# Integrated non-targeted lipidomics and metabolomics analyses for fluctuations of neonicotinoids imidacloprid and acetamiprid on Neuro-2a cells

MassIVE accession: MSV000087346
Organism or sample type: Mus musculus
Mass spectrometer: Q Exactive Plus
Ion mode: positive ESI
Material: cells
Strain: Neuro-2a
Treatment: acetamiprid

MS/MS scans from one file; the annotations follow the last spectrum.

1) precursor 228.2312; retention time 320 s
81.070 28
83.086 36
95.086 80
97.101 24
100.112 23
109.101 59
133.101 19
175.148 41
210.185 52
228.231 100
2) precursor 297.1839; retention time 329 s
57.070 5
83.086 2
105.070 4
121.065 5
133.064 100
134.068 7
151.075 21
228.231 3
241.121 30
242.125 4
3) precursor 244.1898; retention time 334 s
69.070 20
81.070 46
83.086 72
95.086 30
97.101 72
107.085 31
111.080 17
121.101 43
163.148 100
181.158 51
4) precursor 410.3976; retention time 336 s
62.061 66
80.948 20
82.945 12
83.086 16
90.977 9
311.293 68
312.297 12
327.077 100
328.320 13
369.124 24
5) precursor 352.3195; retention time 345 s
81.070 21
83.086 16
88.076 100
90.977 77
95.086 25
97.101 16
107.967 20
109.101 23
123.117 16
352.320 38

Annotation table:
1 (228.2312): C14H30NO+; most likely C14H29NO as [M+H]+. No structure assigned.
Peaks: m/z 81.070 C6H9+; m/z 83.086 C6H11+; m/z 95.086 C7H11+; m/z 97.101 C7H13+; m/z 100.112 C6H14N+; m/z 109.101 C8H13+; m/z 228.231 precursor
Candidates for C14H29NO [M+H]+, with the chance of each: 0.27 2-aminotetradec-3-en-1-ol, CCCCCCCCCCC=CC(N)CO; 0.73 other
2 (297.1839): The ion is C20H25O2+.
Peaks: m/z 57.070 C4H9+; m/z 121.065 C8H9O+; m/z 133.064 C9H9O+; m/z 151.075 C9H11O2+; m/z 241.121 C16H17O2+ (C4H8 lost)
3 (244.1898): The ion is C13H26NO3+. Class: Fatty Acyls.
Peaks: m/z 69.070 C5H9+; m/z 81.070 C6H9+; m/z 83.086 C6H11+; m/z 95.086 C7H11+; m/z 97.101 C7H13+; m/z 107.085 C8H11+; m/z 111.080 C7H11O+; m/z 163.148 C12H19+ (CH7NO3 lost); m/z 181.158 C12H21O+ (CH5NO2 lost)
4 (410.3976): Level 3: NAE 24:1 | C26H51NO2 | [M+H]+. The chain is known only by its carbons and double bonds.
Peaks: m/z 62.061 C2H8NO+; m/z 83.086 C6H11+; m/z 311.293 C20H39O2+ (C6H13N lost); m/z 328.320 C20H42NO2+ (C6H10 lost)
5 (352.3195): The ion is C22H42NO2+.
Peaks: m/z 81.070 C6H9+; m/z 83.086 C6H11+; m/z 88.076 C4H10NO+; m/z 95.086 C7H11+; m/z 97.101 C7H13+; m/z 109.101 C8H13+; m/z 352.320 precursor
